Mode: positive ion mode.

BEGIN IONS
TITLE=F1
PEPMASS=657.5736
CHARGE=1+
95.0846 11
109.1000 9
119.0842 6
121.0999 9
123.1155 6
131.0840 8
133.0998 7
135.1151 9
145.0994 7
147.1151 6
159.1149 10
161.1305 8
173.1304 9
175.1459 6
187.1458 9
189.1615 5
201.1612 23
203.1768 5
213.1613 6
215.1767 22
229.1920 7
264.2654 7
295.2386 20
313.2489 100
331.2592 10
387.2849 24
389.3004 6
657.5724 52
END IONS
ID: Composition C43H77O4+; not identified further. Class: Glycerolipids. (p = 1.00). Eluted at 64.1 min.
Annotated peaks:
95.0846 C7H11+
109.1000 C8H13+
119.0842 C9H11+
121.0999 C9H13+
123.1155 C9H15+
131.0840 C10H11+
133.0998 C10H13+
135.1151 C10H15+
145.0994 C11H13+
147.1151 C11H15+
159.1149 C12H15+
161.1305 C12H17+
173.1304 C13H17+
175.1459 C13H19+
187.1458 C14H19+
189.1615 C14H21+
201.1612 C15H21+
203.1768 C15H23+
213.1613 C16H21+
215.1767 C16H23+
229.1920 C17H25+
295.2386 C22H31+
313.2489 C22H33O+
331.2592 C22H35O2+
387.2849 C25H39O3+
389.3004 C25H41O3+
657.5724 precursor

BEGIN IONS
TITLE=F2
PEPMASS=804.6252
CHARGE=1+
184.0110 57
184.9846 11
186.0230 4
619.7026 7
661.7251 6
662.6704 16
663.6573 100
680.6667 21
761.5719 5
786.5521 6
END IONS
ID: No confident match or formula. Eluted at 64.3 min.

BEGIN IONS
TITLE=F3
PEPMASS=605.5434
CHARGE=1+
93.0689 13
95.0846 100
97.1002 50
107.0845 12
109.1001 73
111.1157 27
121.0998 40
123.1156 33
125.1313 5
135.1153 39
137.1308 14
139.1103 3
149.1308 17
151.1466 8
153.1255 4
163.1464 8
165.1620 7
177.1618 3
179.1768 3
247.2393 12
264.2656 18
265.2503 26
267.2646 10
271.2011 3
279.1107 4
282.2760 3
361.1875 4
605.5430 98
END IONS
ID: C39H73O4+; most likely C39H74O5 as [M+H-H2O]+. No structure assigned. Class: Glycerolipids. (p = 0.94). Eluted at 64.6 min.
Annotated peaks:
93.0689 C7H9+
95.0846 C7H11+
97.1002 C7H13+
107.0845 C8H11+
109.1001 C8H13+
111.1157 C8H15+
121.0998 C9H13+
123.1156 C9H15+
125.1313 C9H17+
135.1153 C10H15+
137.1308 C10H17+
149.1308 C11H17+
151.1466 C11H19+
163.1464 C12H19+
165.1620 C12H21+
247.2393 C18H31+
265.2503 C18H33O+
267.2646 C18H35O+
605.5430 precursor

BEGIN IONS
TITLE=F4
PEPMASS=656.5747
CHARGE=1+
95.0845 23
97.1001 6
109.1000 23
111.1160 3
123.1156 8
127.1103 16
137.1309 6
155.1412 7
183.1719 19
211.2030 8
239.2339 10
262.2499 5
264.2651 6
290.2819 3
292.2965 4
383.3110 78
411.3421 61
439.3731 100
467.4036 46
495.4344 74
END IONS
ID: triacylglycerol; TG 36:0; C39H74O6; [M+NH4]+. Eluted at 64.6 min.
Annotated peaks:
95.0845 C7H11+
97.1001 C7H13+
109.1000 C8H13+
123.1156 C9H15+
127.1103 C8H15O+
137.1309 C10H17+
155.1412 C10H19O+
183.1719 C12H23O+
211.2030 C14H27O+
239.2339 C16H31O+
262.2499 C18H32N+
264.2651 C18H34N+
383.3110 C23H43O4+
411.3421 C25H47O4+
439.3731 C27H51O4+
467.4036 C29H55O4+
495.4344 C31H59O4+

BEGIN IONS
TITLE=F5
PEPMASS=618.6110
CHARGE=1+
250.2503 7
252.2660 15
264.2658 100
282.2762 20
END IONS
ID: ceramide; Cer 18:1;O2/23:0; C41H81NO3; [M+H-H2O]+. Eluted at 64.8 min.
Annotated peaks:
250.2503 C17H32N+
252.2660 C17H34N+
264.2658 C18H34N+
282.2762 C18H36NO+

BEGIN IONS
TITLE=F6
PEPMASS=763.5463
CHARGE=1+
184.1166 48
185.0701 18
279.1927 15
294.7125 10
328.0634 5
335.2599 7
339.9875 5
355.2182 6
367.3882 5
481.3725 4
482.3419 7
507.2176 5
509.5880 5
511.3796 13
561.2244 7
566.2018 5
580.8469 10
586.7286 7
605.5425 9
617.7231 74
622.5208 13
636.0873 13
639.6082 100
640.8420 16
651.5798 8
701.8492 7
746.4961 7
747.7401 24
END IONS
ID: Unassigned. Eluted at 64.9 min.

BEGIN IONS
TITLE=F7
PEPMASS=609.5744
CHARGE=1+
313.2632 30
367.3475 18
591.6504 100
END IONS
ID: Unassigned. Eluted at 65.3 min.

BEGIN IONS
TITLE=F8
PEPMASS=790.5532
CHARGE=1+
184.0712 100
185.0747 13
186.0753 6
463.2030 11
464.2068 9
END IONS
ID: C42H81NO10P+; most likely C42H80NO10P as [M+H]+. No structure assigned. Class: Glycerophospholipids. (p = 0.92). Eluted at 65.4 min.
Annotated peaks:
184.0712 C5H15NO4P+
463.2030 C21H36O9P+

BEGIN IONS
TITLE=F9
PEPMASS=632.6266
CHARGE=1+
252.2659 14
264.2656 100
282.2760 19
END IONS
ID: [M+H-H2O]+ of Cer 18:1;O2/24:0, C42H83NO3 (rule-based lipid annotation). Eluted at 65.6 min.
Annotated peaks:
252.2659 C17H34N+
264.2656 C18H34N+
282.2760 C18H36NO+

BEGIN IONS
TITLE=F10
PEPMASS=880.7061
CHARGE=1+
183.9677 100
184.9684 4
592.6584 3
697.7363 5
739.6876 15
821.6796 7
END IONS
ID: Unknown. Eluted at 66.8 min.

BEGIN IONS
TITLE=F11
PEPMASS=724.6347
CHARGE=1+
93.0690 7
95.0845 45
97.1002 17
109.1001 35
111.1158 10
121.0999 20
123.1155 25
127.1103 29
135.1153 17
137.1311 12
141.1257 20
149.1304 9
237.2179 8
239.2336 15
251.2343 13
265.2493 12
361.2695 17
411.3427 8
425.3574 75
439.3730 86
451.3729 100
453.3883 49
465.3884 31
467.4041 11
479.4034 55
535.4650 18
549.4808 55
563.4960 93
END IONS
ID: C44H86NO6+; most likely C44H82O6 as [M+NH4]+. No structure assigned. Class: Glycerolipids. (p = 0.94). Eluted at 67.0 min.
Annotated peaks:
93.0690 C7H9+
95.0845 C7H11+
97.1002 C7H13+
109.1001 C8H13+
111.1158 C8H15+
121.0999 C9H13+
123.1155 C9H15+
127.1103 C8H15O+
135.1153 C10H15+
137.1311 C10H17+
141.1257 C9H17O+
149.1304 C11H17+
237.2179 C16H29O+
239.2336 C16H31O+
251.2343 C17H31O+
265.2493 C18H33O+
361.2695 C23H37O3+
411.3427 C25H47O4+
425.3574 C26H49O4+
439.3730 C27H51O4+
451.3729 C28H51O4+
453.3883 C28H53O4+
465.3884 C29H53O4+
467.4041 C29H55O4+
479.4034 C30H55O4+
535.4650 C34H63O4+
549.4808 C35H65O4+
563.4960 C36H67O4+

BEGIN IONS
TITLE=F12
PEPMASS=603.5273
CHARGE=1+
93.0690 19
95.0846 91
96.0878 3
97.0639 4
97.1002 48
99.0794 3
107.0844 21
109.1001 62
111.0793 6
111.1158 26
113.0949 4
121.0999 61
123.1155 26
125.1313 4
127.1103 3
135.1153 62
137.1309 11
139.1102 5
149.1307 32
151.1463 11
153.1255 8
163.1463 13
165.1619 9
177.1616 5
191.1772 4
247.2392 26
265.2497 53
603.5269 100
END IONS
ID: C39H71O4+; most likely C39H72O5 as [M+H-H2O]+. No structure assigned. Class: Glycerolipids. (p = 0.96). Eluted at 67.1 min.
Annotated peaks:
93.0690 C7H9+
95.0846 C7H11+
97.0639 C6H9O+
97.1002 C7H13+
107.0844 C8H11+
109.1001 C8H13+
111.0793 C7H11O+
111.1158 C8H15+
113.0949 C7H13O+
121.0999 C9H13+
123.1155 C9H15+
135.1153 C10H15+
137.1309 C10H17+
139.1102 C9H15O+
149.1307 C11H17+
151.1463 C11H19+
153.1255 C10H17O+
163.1463 C12H19+
165.1619 C12H21+
177.1616 C13H21+
191.1772 C14H23+
247.2392 C18H31+
265.2497 C18H33O+
603.5269 precursor

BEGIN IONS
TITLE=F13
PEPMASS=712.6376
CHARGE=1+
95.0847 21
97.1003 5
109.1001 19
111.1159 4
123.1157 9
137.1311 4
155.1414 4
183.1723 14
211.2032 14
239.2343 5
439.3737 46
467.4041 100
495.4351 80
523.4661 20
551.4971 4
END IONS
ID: Level 3: TG 40:0 | C43H82O6 | [M+NH4]+. Eluted at 67.3 min.
Annotated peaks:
95.0847 C7H11+
97.1003 C7H13+
109.1001 C8H13+
123.1157 C9H15+
137.1311 C10H17+
183.1723 C12H23O+
211.2032 C14H27O+
239.2343 C16H31O+
439.3737 C27H51O4+
467.4041 C29H55O4+
495.4351 C31H59O4+
523.4661 C33H63O4+
551.4971 C35H67O4+

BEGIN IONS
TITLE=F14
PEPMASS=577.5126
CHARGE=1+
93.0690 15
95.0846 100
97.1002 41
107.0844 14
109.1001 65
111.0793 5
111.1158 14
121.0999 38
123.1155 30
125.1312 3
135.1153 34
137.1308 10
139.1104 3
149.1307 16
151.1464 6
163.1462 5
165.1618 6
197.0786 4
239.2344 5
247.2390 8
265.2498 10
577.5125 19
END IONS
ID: C37H69O4+; most likely C37H70O5 as [M+H-H2O]+. No structure assigned. Class: Glycerolipids. (p = 0.95). Eluted at 67.6 min.
Annotated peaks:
93.0690 C7H9+
95.0846 C7H11+
97.1002 C7H13+
107.0844 C8H11+
109.1001 C8H13+
111.0793 C7H11O+
111.1158 C8H15+
121.0999 C9H13+
123.1155 C9H15+
135.1153 C10H15+
137.1308 C10H17+
149.1307 C11H17+
151.1464 C11H19+
163.1462 C12H19+
165.1618 C12H21+
239.2344 C16H31O+
247.2390 C18H31+
265.2498 C18H33O+
577.5125 precursor

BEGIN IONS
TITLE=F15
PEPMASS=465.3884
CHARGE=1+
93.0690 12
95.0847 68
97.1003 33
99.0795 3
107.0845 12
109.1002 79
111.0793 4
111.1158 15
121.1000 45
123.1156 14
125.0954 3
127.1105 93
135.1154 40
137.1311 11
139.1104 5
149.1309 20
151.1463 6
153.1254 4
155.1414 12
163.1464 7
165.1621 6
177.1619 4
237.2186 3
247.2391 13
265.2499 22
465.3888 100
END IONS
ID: Composition C29H53O4+; not identified further. Class: Glycerolipids. (p = 0.98). Eluted at 67.6 min.
Annotated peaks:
93.0690 C7H9+
95.0847 C7H11+
97.1003 C7H13+
107.0845 C8H11+
109.1002 C8H13+
111.0793 C7H11O+
111.1158 C8H15+
121.1000 C9H13+
123.1156 C9H15+
127.1105 C8H15O+
135.1154 C10H15+
137.1311 C10H17+
139.1104 C9H15O+
149.1309 C11H17+
151.1463 C11H19+
153.1254 C10H17O+
155.1414 C10H19O+
163.1464 C12H19+
165.1621 C12H21+
177.1619 C13H21+
247.2391 C18H31+
265.2499 C18H33O+
465.3888 precursor

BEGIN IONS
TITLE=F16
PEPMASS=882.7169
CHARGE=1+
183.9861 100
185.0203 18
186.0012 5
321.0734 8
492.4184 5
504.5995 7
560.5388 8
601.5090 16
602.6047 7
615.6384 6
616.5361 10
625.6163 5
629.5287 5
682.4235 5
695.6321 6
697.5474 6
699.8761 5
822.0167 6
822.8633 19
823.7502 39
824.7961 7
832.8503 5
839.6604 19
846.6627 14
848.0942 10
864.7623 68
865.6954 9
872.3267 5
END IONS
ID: Unassigned. Eluted at 67.7 min.

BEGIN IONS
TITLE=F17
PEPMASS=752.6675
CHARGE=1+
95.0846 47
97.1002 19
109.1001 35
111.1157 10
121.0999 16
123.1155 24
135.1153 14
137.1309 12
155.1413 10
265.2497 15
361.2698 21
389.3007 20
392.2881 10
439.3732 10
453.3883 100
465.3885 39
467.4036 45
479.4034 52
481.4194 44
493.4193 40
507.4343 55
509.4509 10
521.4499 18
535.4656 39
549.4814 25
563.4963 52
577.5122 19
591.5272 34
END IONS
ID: [M+NH4]+ of TG 43:1, C46H86O6 (rule-based lipid annotation). Eluted at 68.0 min.
Annotated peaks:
95.0846 C7H11+
97.1002 C7H13+
109.1001 C8H13+
111.1157 C8H15+
121.0999 C9H13+
123.1155 C9H15+
135.1153 C10H15+
137.1309 C10H17+
155.1413 C10H19O+
265.2497 C18H33O+
361.2698 C23H37O3+
389.3007 C25H41O3+
439.3732 C27H51O4+
453.3883 C28H53O4+
465.3885 C29H53O4+
467.4036 C29H55O4+
479.4034 C30H55O4+
481.4194 C30H57O4+
493.4193 C31H57O4+
507.4343 C32H59O4+
509.4509 C32H61O4+
521.4499 C33H61O4+
535.4656 C34H63O4+
549.4814 C35H65O4+
563.4963 C36H67O4+
577.5122 C37H69O4+
591.5272 C38H71O4+

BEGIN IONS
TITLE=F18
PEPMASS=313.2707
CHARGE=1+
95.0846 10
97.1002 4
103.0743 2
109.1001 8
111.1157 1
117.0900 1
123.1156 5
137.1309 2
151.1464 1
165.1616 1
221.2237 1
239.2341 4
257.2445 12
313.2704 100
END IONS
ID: Composition C19H37O3+; not identified further. Class: Glycerolipids. (p = 1.00). Eluted at 68.1 min.
Annotated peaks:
95.0846 C7H11+
97.1002 C7H13+
103.0743 C5H11O2+
109.1001 C8H13+
111.1157 C8H15+
117.0900 C6H13O2+
123.1156 C9H15+
137.1309 C10H17+
151.1464 C11H19+
165.1616 C12H21+
221.2237 C16H29+
239.2341 C16H31O+
257.2445 C16H33O2+
313.2704 precursor

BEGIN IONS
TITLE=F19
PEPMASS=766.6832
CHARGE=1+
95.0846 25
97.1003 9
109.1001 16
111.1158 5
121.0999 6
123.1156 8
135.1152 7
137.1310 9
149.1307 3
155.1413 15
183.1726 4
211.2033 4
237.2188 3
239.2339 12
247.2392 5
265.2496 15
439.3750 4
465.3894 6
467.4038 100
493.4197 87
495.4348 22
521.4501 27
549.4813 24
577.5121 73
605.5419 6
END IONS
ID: triacylglycerol; TG 44:1; C47H88O6; [M+NH4]+. Only the total of carbons and double bonds is known. Eluted at 68.6 min.
Annotated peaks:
95.0846 C7H11+
97.1003 C7H13+
109.1001 C8H13+
111.1158 C8H15+
121.0999 C9H13+
123.1156 C9H15+
135.1152 C10H15+
137.1310 C10H17+
155.1413 C10H19O+
239.2339 C16H31O+
247.2392 C18H31+
265.2496 C18H33O+
465.3894 C29H53O4+
467.4038 C29H55O4+
493.4197 C31H57O4+
495.4348 C31H59O4+
521.4501 C33H61O4+
549.4813 C35H65O4+
577.5121 C37H69O4+

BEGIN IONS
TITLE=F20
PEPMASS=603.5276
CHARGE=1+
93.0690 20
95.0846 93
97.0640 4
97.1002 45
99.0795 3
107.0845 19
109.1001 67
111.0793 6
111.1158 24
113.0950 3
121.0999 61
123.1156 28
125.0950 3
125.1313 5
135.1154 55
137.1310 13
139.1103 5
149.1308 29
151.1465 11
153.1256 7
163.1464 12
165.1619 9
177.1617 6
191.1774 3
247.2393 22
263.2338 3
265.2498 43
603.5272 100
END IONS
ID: Composition C39H71O4+; not identified further. Class: Glycerolipids. (p = 1.00). Eluted at 68.8 min.
Annotated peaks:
93.0690 C7H9+
95.0846 C7H11+
97.0640 C6H9O+
97.1002 C7H13+
107.0845 C8H11+
109.1001 C8H13+
111.0793 C7H11O+
111.1158 C8H15+
121.0999 C9H13+
123.1156 C9H15+
125.1313 C9H17+
135.1154 C10H15+
137.1310 C10H17+
139.1103 C9H15O+
149.1308 C11H17+
151.1465 C11H19+
153.1256 C10H17O+
163.1464 C12H19+
165.1619 C12H21+
177.1617 C13H21+
247.2393 C18H31+
265.2498 C18H33O+
603.5272 precursor

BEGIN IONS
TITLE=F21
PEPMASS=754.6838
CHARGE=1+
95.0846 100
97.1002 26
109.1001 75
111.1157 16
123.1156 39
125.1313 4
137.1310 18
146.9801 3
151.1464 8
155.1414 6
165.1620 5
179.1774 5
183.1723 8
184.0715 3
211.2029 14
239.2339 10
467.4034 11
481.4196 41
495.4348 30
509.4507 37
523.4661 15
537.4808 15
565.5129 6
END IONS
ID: [M+NH4]+ of TG 43:0, C46H88O6 (rule-based lipid annotation). Eluted at 68.9 min.
Annotated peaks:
95.0846 C7H11+
97.1002 C7H13+
109.1001 C8H13+
111.1157 C8H15+
123.1156 C9H15+
137.1310 C10H17+
151.1464 C11H19+
155.1414 C10H19O+
165.1620 C12H21+
179.1774 C13H23+
183.1723 C12H23O+
211.2029 C14H27O+
239.2339 C16H31O+
467.4034 C29H55O4+
481.4196 C30H57O4+
495.4348 C31H59O4+
509.4507 C32H61O4+
523.4661 C33H63O4+
537.4808 C34H65O4+
565.5129 C36H69O4+

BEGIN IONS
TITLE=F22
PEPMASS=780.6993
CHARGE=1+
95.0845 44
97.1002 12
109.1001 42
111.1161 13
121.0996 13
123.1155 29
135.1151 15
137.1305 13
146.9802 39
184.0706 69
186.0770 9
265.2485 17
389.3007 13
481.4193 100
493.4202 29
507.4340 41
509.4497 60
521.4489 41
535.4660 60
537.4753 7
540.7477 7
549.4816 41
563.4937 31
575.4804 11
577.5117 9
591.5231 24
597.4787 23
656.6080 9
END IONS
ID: Level 3: TG 45:1 | C48H90O6 | [M+NH4]+. Eluted at 68.9 min.
Annotated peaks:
95.0845 C7H11+
97.1002 C7H13+
109.1001 C8H13+
111.1161 C8H15+
121.0996 C9H13+
123.1155 C9H15+
135.1151 C10H15+
137.1305 C10H17+
389.3007 C25H41O3+
481.4193 C30H57O4+
493.4202 C31H57O4+
507.4340 C32H59O4+
509.4497 C32H61O4+
535.4660 C34H63O4+
549.4816 C35H65O4+
577.5117 C37H69O4+

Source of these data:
Organism: Homo sapiens
Instrument: LTQ Orbitrap Velos
Preparation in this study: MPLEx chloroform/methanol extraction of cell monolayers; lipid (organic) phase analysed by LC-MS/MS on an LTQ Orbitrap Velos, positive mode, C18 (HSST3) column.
This injection: method: lipidomics LC-MS/MS, positive mode, C18 column, LTQ Orbitrap Velos; material: cultured lung cells, lipid extract; extract: MPLEx chloroform/methanol, organic phase (lipids); time: 24 h; strain: Calu-3; treatment: pandemic H1N1 influenza virus (Cal04)
Study: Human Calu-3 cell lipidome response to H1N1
Keywords: omics, lipidomics, H7N9
